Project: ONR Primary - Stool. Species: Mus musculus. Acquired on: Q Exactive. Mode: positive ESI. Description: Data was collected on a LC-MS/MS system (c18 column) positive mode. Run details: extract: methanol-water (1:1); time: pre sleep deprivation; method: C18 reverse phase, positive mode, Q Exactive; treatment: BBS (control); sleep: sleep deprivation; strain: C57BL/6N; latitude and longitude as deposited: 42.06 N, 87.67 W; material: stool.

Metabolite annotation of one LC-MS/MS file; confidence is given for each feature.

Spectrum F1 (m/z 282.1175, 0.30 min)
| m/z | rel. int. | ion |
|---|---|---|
| 69.0336 | 5 | C4H5O+ |
| 72.0446 | 4 | C3H6NO+ |
| 81.0335 | 6 | C5H5O+ |
| 84.0443 | 7 | C4H6NO+ |
| 84.0807 | 9 | C5H10N+ |
| 85.0283 | 6 | C4H5O2+ |
| 96.0443 | 6 | C5H6NO+ |
| 97.0282 | 6 | C5H5O2+ |
| 108.0443 | 6 | C6H6NO+ |
| 110.0598 | 5 | C6H8NO+ |
| 114.0549 | 14 | C5H8NO2+ |
| 126.0548 | 6 | C6H8NO2+ |
| 132.0653 | 17 | C5H10NO3+ |
| 138.0548 | 6 | C7H8NO2+ |
| 144.0653 | 22 | C6H10NO3+ |
| 150.0556 | 5 | C8H8NO2+ |
| 156.0654 | 8 | C7H10NO3+ |
| 168.0651 | 9 | C8H10NO3+ |
| 174.0760 | 8 | C7H12NO4+ |
| 186.0757 | 11 | C8H12NO4+ (loss of C2H8O4) |
| 192.0650 | 4 | C10H10NO3+ (loss of H10O5) |
| 198.0757 | 5 | C9H12NO4+ (loss of CH8O4) |
| 210.0758 | 19 | C10H12NO4+ (loss of H8O4) |
| 228.0865 | 41 | C10H14NO5+ (loss of 3 H2O) |
| 246.0970 | 100 | C10H16NO6+ (loss of 2 H2O) |
| 247.1007 | 5 |  |
| 264.1077 | 47 | C10H18NO7+ (loss of H2O) |
| 282.1180 | 30 | precursor |
Call: Likely formula C10H19NO8 ([M+H]+, ion C10H20NO8+).

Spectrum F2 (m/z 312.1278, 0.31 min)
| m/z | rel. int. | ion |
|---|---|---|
| 69.0348 | 4 |  |
| 72.0458 | 4 |  |
| 81.0348 | 6 |  |
| 84.0458 | 4 |  |
| 84.0821 | 8 |  |
| 85.0297 | 5 |  |
| 96.0455 | 7 |  |
| 97.0297 | 7 |  |
| 110.0726 | 5 |  |
| 114.0550 | 8 | C5H8NO2+ |
| 126.0562 | 4 |  |
| 127.0390 | 4 |  |
| 132.0653 | 23 | C5H10NO3+ |
| 136.0394 | 4 |  |
| 138.0550 | 5 | C7H8NO2+ |
| 144.0654 | 18 | C6H10NO3+ |
| 156.0652 | 7 | C7H10NO3+ |
| 162.0758 | 7 | C6H12NO4+ |
| 174.0761 | 7 | C7H12NO4+ |
| 186.0756 | 4 | C8H12NO4+ |
| 198.0762 | 4 |  |
| 210.0757 | 10 | C10H12NO4+ |
| 240.0862 | 9 | C11H14NO5+ (loss of H8O4) |
| 258.0969 | 29 | C11H16NO6+ (loss of 3 H2O) |
| 276.1077 | 100 | C11H18NO7+ (loss of 2 H2O) |
| 277.1101 | 5 |  |
| 294.1185 | 31 | C11H20NO8+ (loss of H2O) |
| 312.1279 | 23 | precursor |
Call: Likely formula C11H21NO9 ([M+H]+, ion C11H22NO9+).

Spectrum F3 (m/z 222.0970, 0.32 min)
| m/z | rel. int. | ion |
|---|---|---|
| 55.0547 | 12 | C4H7+ |
| 56.0499 | 11 | C3H6N+ |
| 60.0448 | 12 | C2H6NO+ |
| 69.0337 | 11 | C4H5O+ |
| 72.0809 | 12 | C4H10N+ |
| 74.0602 | 23 | C3H8NO+ |
| 84.0444 | 55 | C4H6NO+ |
| 84.0806 | 23 | C5H10N+ |
| 96.0441 | 17 | C5H6NO+ |
| 98.0600 | 21 | C5H8NO+ |
| 101.0597 | 25 | C5H9O2+ |
| 102.0549 | 34 | C4H8NO2+ |
| 122.0601 | 12 | C7H8NO+ |
| 123.0551 | 36 |  |
| 126.0548 | 88 | C6H8NO2+ (loss of C2H8O4) |
| 138.0548 | 100 | C7H8NO2+ (loss of CH8O4) |
| 140.0706 | 16 | C7H10NO2+ (loss of CH6O4) |
| 144.0656 | 41 | C6H10NO3+ (loss of C2H6O3) |
| 158.0807 | 24 | C7H12NO3+ (loss of CH2O2 + H2O) |
| 168.0659 | 28 | C8H10NO3+ (loss of 3 H2O) |
| 176.0916 | 14 | C7H14NO4+ (loss of CH2O2) |
| 186.0760 | 63 | C8H12NO4+ (loss of 2 H2O) |
| 189.0355 | 20 |  |
| 198.9867 | 19 |  |
| 199.0198 | 14 |  |
| 204.0865 | 44 | C8H14NO5+ (loss of H2O) |
| 204.1223 | 22 |  |
| 222.0968 | 29 | precursor |
Call: Likely formula C8H15NO6 ([M+H]+, ion C8H16NO6+). Likely class: Organooxygen compounds.
Candidates for C8H15NO6 [M+H]+, with the chance of each: N-Acetyl-D-Mannosamine, CC(=O)NC(C=O)C(O)C(O)C(O)CO, p=0.11; N-acetylglucosamine, CC(=O)NC1C(O)OC(CO)C(O)C1O, p=0.10; CN(C=O)C1C(O)OC(CO)C(O)C1O, p=0.04; none of these, p=0.75

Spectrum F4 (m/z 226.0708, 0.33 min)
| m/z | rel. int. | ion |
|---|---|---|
| 70.0653 | 44 | C4H8N+ |
| 81.0335 | 50 | C5H5O+ |
| 83.0605 | 30 |  |
| 84.0444 | 73 | C4H6NO+ |
| 84.0808 | 95 |  |
| 85.0284 | 35 | C4H5O2+ |
| 87.0439 | 13 | C4H7O2+ |
| 96.0442 | 100 | C5H6NO+ |
| 97.0283 | 52 | C5H5O2+ |
| 101.0597 | 14 | C5H9O2+ |
| 108.0440 | 17 | C6H6NO+ |
| 110.0600 | 17 | C6H8NO+ |
| 110.0710 | 19 |  |
| 116.0704 | 88 |  |
| 126.0548 | 21 | C6H8NO2+ |
| 130.0496 | 16 | C5H8NO3+ (loss of C5H4O2) |
| 130.0860 | 23 |  |
| 134.0596 | 26 | C8H8NO+ (loss of C2H4O4) |
| 152.0704 | 14 | C8H10NO2+ (loss of C2H2O3) |
| 162.0546 | 20 | C9H8NO2+ (loss of CH2O2 + H2O) |
| 179.0809 | 14 |  |
| 180.0652 | 63 | C9H10NO3+ (loss of CH2O2) |
| 180.1015 | 24 |  |
| 181.0952 | 13 |  |
| 208.0600 | 34 | C10H10NO4+ (loss of H2O) |
| 208.0943 | 16 |  |
| 209.0906 | 17 |  |
| 226.0709 | 92 | precursor |
Call: The ion is C10H12NO5+.

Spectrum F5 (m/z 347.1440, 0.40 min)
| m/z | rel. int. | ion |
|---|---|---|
| 70.0653 | 5 | C4H8N+ |
| 72.0809 | 22 | C4H10N+ |
| 81.0335 | 6 | C5H5O+ |
| 84.0443 | 31 | C4H6NO+ |
| 84.0807 | 8 | C5H10N+ |
| 86.0964 | 9 | C5H12N+ |
| 90.0548 | 3 |  |
| 96.0442 | 7 | C5H6NO+ |
| 98.0600 | 7 | C5H8NO+ |
| 109.0283 | 3 |  |
| 116.0706 | 11 | C5H10NO2+ |
| 122.0598 | 3 |  |
| 126.0547 | 61 | C6H8NO2+ |
| 129.1019 | 8 | C6H13N2O+ |
| 138.0547 | 100 | C7H8NO2+ |
| 139.0582 | 3 |  |
| 144.0653 | 17 | C6H10NO3+ |
| 148.0603 | 4 |  |
| 162.0756 | 9 | C6H12NO4+ |
| 168.0653 | 21 | C8H10NO3+ |
| 171.1493 | 10 | C9H19N2O+ |
| 173.1283 | 3 |  |
| 178.0856 | 6 | C10H12NO2+ |
| 186.0759 | 8 | C8H12NO4+ |
| 198.1120 | 16 | C10H16NO3+ |
| 293.1498 | 5 |  |
| 311.1589 | 4 |  |
| 347.1426 | 3 | precursor |
Call: Likely formula C14H22N2O8 ([M+H]+, ion C14H23N2O8+).
